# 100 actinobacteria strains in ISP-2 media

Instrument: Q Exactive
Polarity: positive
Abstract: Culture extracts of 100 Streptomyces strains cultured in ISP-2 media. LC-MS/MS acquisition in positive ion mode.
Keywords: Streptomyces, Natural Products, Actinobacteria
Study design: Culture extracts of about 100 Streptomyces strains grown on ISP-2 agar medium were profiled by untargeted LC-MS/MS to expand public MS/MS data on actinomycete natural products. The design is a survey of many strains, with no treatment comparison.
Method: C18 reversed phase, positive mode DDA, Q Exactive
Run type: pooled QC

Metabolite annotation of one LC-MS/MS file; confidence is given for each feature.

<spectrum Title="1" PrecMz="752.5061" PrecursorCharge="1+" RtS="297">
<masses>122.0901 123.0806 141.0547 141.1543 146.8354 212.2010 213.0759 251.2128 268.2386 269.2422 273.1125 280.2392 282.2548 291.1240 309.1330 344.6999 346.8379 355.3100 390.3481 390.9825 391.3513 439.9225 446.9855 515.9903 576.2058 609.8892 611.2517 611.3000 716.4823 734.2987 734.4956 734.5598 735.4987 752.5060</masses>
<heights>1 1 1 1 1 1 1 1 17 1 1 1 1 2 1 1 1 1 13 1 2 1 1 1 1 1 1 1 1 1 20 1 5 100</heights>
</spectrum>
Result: Unassigned.

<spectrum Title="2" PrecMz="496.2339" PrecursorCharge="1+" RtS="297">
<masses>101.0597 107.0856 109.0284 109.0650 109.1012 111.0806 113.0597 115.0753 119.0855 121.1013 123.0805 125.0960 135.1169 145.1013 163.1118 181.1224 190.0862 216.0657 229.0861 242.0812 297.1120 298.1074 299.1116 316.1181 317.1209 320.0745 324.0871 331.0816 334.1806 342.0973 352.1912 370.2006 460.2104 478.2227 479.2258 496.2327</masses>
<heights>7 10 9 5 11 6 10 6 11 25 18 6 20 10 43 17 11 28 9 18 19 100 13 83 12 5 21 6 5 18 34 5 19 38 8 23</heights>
<ion>"C5H9O2+" "C8H11+" "C6H5O2+" "C7H9O+" "C8H13+" "C7H11O+" "C6H9O2+" "C6H11O2+" "C9H11+" "C9H13+" "C8H11O+" "C8H13O+" "C10H15+" "C11H13+" "C11H15O+" "C11H17O2+" "C11H12NO2+" "C12H10NO3+" "C14H13O3+" "C14H12NO3+" "C18H17O4+ (loss of C10H17NO3)" "C17H16NO4+ (loss of C11H18O3)" "" "C17H18NO5+ (loss of C11H16O2)" "" "" "C18H14NO5+ (loss of C10H20O2)" "C17H15O7+ (loss of C11H19N)" "C22H24NO2+ (loss of C6H10O5)" "C18H16NO6+ (loss of C10H18O)" "C22H26NO3+ (loss of C6H8O4)" "C22H28NO4+ (loss of C6H6O3)" "C28H30NO5+ (loss of 2 H2O)" "C28H32NO6+ (loss of H2O)" "" "C28H34NO7+ precursor"</ion>
</spectrum>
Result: The ion is C28H34NO7+.

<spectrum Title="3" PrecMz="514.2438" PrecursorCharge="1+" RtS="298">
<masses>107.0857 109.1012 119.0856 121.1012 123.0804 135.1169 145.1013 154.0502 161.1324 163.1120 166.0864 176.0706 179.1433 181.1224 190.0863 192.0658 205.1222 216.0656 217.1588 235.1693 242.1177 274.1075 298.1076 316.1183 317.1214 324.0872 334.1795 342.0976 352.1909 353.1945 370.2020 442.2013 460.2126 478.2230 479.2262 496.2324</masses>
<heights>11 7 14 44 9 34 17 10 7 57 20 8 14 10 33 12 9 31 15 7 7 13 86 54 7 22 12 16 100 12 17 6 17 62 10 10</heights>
<ion>"C8H11+" "C8H13+" "C9H11+" "C9H13+" "C8H11O+" "C10H15+" "C11H13+" "C7H8NO3+" "C12H17+" "C11H15O+" "C9H12NO2+" "C10H10NO2+" "C12H19O+" "C11H17O2+" "C11H12NO2+" "C10H10NO3+" "C13H17O2+" "C12H10NO3+" "C15H21O+" "C15H23O2+" "C15H16NO2+" "C15H16NO4+" "C17H16NO4+" "C17H18NO5+ (loss of C11H18O3)" "" "C18H14NO5+ (loss of C10H22O3)" "C22H24NO2+ (loss of C6H12O6)" "C18H16NO6+ (loss of C10H20O2)" "C22H26NO3+ (loss of C6H10O5)" "" "C22H28NO4+ (loss of C6H8O4)" "C28H28NO4+ (loss of H8O4)" "C28H30NO5+ (loss of 3 H2O)" "C28H32NO6+ (loss of 2 H2O)" "" "C28H34NO7+ (loss of H2O)"</ion>
</spectrum>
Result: Likely formula C28H35NO8 ([M+H]+, ion C28H36NO8+).
Ranked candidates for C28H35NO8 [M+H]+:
- CCC1C=CC(O)C(C)OC(=O)C(C)=CCC(=O)Nc2cc(O)cc3c2OC2(CC1)CC(=O)C(C)C3O2, p=0.10
- CCC1C=CC(C(C)O)OC(=O)C(C)=CCC(=O)Nc2cc(O)cc3c2OC2(CC1)CC(=O)C(C)C3O2, p=0.04
- none of these, p=0.86

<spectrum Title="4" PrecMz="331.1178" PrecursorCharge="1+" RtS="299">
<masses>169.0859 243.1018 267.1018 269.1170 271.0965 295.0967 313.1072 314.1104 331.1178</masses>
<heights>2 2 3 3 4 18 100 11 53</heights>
<ion>"" "" "" "" "C16H15O4+ (loss of C2H4O2)" "C18H15O4+ (loss of 2 H2O)" "C18H17O5+ (loss of H2O)" "" "C18H19O6+ precursor"</ion>
</spectrum>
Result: Likely formula C18H18O6 ([M+H]+, ion C18H19O6+).

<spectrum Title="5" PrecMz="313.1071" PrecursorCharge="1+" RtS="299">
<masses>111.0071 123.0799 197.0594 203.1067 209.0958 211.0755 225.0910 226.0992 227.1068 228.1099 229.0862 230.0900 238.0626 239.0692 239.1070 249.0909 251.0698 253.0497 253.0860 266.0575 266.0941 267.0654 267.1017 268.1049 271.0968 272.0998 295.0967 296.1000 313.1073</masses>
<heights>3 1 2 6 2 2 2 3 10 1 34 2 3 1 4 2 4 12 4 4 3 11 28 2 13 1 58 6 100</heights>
<ion>"C5H3O3+" "" "" "" "" "" "" "" "C15H15O2+ (loss of C3H2O3)" "" "C14H13O3+ (loss of C4H4O2)" "" "" "" "C16H15O2+ (loss of C2H2O3)" "" "C16H11O3+ (loss of C2H6O2)" "C15H9O4+ (loss of C3H8O)" "C16H13O3+ (loss of C2H4O2)" "" "" "C16H11O4+ (loss of C2H6O)" "C17H15O3+ (loss of CH2O2)" "" "C16H15O4+ (loss of C2H2O)" "" "C18H15O4+ (loss of H2O)" "" "C18H17O5+ precursor"</ion>
</spectrum>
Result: The ion is C18H17O5+. Class: Naphthalenes.

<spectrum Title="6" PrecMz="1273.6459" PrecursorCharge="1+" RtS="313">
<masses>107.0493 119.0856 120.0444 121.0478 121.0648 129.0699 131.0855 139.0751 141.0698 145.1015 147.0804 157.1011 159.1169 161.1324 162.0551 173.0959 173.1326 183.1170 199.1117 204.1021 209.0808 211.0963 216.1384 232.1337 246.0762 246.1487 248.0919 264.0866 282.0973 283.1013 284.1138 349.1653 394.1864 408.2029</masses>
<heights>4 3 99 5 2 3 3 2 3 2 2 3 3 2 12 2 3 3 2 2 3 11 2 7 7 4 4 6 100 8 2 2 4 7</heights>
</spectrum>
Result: Unknown.

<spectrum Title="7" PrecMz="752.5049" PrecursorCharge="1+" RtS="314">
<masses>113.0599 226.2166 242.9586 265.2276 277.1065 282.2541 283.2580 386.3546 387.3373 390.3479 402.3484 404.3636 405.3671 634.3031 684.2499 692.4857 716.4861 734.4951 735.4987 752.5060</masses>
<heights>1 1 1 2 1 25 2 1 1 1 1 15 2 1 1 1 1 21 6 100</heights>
<ion>"" "C14H28NO+" "" "" "" "C16H32N3O+" "" "" "" "" "" "" "" "" "" "" "" "C42H62F2N7O2+ (loss of H2O)" "" "C42H64F2N7O3+ precursor"</ion>
</spectrum>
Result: Best formula C42H63F2N7O3 as [M+H]+; not identified further.

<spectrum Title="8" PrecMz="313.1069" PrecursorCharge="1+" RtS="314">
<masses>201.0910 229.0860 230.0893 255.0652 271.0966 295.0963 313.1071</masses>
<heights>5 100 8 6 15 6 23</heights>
<ion>"C13H13O2+ (loss of C5H4O3)" "C14H13O3+ (loss of C4H4O2)" "" "C15H11O4+ (loss of C3H6O)" "C16H15O4+ (loss of C2H2O)" "C18H15O4+ (loss of H2O)" "C18H17O5+ precursor"</ion>
</spectrum>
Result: The ion is C18H17O5+.

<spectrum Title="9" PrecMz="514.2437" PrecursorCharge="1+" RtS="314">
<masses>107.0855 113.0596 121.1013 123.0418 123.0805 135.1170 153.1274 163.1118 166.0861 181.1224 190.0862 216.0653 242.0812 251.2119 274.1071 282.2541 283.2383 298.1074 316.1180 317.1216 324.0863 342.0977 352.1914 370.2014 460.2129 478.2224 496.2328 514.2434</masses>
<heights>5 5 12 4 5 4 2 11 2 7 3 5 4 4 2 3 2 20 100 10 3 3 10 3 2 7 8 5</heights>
<ion>"C8H11+" "C6H9O2+" "C9H13+" "" "C8H11O+" "C10H15+" "" "C11H15O+" "" "C11H17O2+" "" "C12H10NO3+" "" "" "" "" "" "C17H16NO4+" "C17H18NO5+ (loss of C11H18O3)" "" "" "" "C22H26NO3+ (loss of C6H10O5)" "" "" "C28H32NO6+ (loss of 2 H2O)" "C28H34NO7+ (loss of H2O)" "C28H36NO8+ precursor"</ion>
</spectrum>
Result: Likely formula C28H35NO8 ([M+H]+, ion C28H36NO8+).
Ranked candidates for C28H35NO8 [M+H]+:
- CCC1C=CC(O)C(C)OC(=O)C(C)=CCC(=O)Nc2cc(O)cc3c2OC2(CC1)CC(=O)C(C)C3O2, p=0.10
- CCC1C=CC(C(C)O)OC(=O)C(C)=CCC(=O)Nc2cc(O)cc3c2OC2(CC1)CC(=O)C(C)C3O2, p=0.04
- none of these, p=0.86

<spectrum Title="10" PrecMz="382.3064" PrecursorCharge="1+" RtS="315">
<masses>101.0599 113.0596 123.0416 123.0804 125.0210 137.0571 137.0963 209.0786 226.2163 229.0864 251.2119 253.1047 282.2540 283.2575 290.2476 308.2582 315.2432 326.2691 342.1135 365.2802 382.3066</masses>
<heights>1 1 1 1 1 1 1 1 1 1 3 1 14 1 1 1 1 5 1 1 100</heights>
<ion>"C5H9O2+" "C6H9O2+" "" "C8H11O+" "" "" "" "" "C14H28NO+ (loss of C7H12N2O2)" "" "C15H27N2O+ (loss of C6H13NO2)" "" "C16H32N3O+ (loss of C5H8O2)" "" "C19H32NO+ (loss of C2H8N2O2)" "C19H34NO2+ (loss of C2H6N2O)" "C20H31N2O+ (loss of CH9NO2)" "C19H36NO3+ (loss of C2H4N2)" "" "C21H37N2O3+ (loss of NH3)" "C21H40N3O3+ precursor"</ion>
</spectrum>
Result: Likely formula C21H39N3O3 ([M+H]+, ion C21H40N3O3+).

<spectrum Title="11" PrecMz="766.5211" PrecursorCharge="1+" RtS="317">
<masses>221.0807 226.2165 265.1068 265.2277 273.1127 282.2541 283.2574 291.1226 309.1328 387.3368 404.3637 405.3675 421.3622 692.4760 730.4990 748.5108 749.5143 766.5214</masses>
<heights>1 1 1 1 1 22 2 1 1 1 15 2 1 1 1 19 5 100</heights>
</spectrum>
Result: Not annotated.

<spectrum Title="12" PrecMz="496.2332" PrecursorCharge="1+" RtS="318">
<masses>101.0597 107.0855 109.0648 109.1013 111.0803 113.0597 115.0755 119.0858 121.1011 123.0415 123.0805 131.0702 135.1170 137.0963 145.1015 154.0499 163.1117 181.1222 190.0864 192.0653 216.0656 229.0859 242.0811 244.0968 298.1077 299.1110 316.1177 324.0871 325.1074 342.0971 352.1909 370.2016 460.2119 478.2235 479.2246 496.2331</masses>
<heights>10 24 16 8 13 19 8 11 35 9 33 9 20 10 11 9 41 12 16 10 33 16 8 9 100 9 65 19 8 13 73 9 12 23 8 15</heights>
<ion>"C5H9O2+" "C8H11+" "C7H9O+" "C8H13+" "C7H11O+" "C6H9O2+" "C6H11O2+" "C9H11+" "C9H13+" "" "C8H11O+" "C6H11O3+" "C10H15+" "C9H13O+" "C11H13+" "C7H8NO3+" "C11H15O+" "C11H17O2+" "C11H12NO2+" "C10H10NO3+" "C12H10NO3+" "C14H13O3+" "C14H12NO3+" "C14H14NO3+" "C17H16NO4+ (loss of C11H18O3)" "" "C17H18NO5+ (loss of C11H16O2)" "C18H14NO5+ (loss of C10H20O2)" "C19H17O5+ (loss of C9H17NO2)" "C18H16NO6+ (loss of C10H18O)" "C22H26NO3+ (loss of C6H8O4)" "C22H28NO4+ (loss of C6H6O3)" "C28H30NO5+ (loss of 2 H2O)" "C28H32NO6+ (loss of H2O)" "" "C28H34NO7+ precursor"</ion>
</spectrum>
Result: The ion is C28H34NO7+.

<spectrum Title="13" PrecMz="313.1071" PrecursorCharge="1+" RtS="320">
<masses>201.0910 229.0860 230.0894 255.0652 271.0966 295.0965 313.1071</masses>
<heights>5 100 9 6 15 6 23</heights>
<ion>"C13H13O2+ (loss of C5H4O3)" "C14H13O3+ (loss of C4H4O2)" "" "C15H11O4+ (loss of C3H6O)" "C16H15O4+ (loss of C2H2O)" "C18H15O4+ (loss of H2O)" "C18H17O5+ precursor"</ion>
</spectrum>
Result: The ion is C18H17O5+.

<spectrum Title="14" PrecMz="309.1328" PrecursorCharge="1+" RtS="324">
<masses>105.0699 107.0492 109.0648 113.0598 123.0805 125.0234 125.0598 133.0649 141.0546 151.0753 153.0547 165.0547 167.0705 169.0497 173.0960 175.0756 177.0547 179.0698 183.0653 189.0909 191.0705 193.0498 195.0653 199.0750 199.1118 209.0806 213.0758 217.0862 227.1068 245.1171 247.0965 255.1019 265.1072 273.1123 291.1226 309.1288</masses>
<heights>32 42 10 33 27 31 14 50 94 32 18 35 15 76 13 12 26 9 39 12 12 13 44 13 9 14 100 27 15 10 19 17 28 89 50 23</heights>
<ion>"C8H9+" "C7H7O+" "C7H9O+" "C6H9O2+ (loss of C10H12O4)" "C8H11O+ (loss of C8H10O5)" "C6H5O3+ (loss of C10H16O3)" "C7H9O2+ (loss of C9H12O4)" "C9H9O+ (loss of C7H12O5)" "C7H9O3+ (loss of C9H12O3)" "C9H11O2+ (loss of C7H10O4)" "C8H9O3+ (loss of C8H12O3)" "C9H9O3+ (loss of C7H12O3)" "C9H11O3+ (loss of C7H10O3)" "C8H9O4+ (loss of C8H12O2)" "C12H13O+ (loss of C4H8O5)" "C11H11O2+ (loss of C5H10O4)" "C10H9O3+ (loss of C6H12O3)" "C10H11O3+ (loss of C6H10O3)" "C9H11O4+ (loss of C7H10O2)" "C12H13O2+ (loss of C4H8O4)" "C11H11O3+ (loss of C5H10O3)" "C10H9O4+ (loss of C6H12O2)" "C10H11O4+ (loss of C6H10O2)" "C13H11O2+ (loss of C3H10O4)" "C14H15O+ (loss of C2H6O5)" "C11H13O4+ (loss of C5H8O2)" "C10H13O5+ (loss of C6H8O)" "C13H13O3+ (loss of C3H8O3)" "C15H15O2+ (loss of CH6O4)" "C15H17O3+ (loss of CH2O2 + H2O)" "C14H15O4+ (loss of C2H6O2)" "C16H15O3+ (loss of 3 H2O)" "C14H17O5+ (loss of C2H4O)" "C16H17O4+ (loss of 2 H2O)" "C16H19O5+ (loss of H2O)" ""</ion>
</spectrum>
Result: Best ion formula, uncertain: C16H21O6+.

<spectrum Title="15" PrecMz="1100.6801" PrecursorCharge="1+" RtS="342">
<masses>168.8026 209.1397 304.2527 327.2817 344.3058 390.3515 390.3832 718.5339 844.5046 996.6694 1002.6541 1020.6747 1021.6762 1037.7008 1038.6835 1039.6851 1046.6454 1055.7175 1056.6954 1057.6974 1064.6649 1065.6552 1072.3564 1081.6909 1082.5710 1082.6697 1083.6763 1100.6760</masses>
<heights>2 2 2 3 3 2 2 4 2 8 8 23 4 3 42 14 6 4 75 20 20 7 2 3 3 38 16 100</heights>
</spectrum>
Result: No confident match or formula.

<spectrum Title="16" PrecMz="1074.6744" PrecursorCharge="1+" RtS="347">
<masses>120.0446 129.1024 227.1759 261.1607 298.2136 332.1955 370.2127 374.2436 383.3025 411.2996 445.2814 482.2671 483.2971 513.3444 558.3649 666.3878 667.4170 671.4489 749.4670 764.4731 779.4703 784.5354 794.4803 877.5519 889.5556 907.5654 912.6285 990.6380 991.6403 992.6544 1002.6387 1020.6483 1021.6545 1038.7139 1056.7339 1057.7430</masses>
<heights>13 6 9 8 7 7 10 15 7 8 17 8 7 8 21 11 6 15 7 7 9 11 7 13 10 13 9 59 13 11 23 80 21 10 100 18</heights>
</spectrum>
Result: No annotation.

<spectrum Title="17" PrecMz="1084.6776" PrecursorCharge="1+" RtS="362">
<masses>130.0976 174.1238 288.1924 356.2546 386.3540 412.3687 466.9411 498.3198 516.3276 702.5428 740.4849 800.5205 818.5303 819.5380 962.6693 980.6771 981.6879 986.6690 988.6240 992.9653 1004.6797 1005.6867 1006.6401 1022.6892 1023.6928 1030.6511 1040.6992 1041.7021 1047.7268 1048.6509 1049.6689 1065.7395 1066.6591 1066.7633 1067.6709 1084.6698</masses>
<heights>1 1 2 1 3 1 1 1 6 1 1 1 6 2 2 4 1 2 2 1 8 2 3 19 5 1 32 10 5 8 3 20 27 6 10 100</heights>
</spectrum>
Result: Unknown.

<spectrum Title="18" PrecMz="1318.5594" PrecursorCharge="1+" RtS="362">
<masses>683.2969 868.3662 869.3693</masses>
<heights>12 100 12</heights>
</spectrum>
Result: Unassigned.
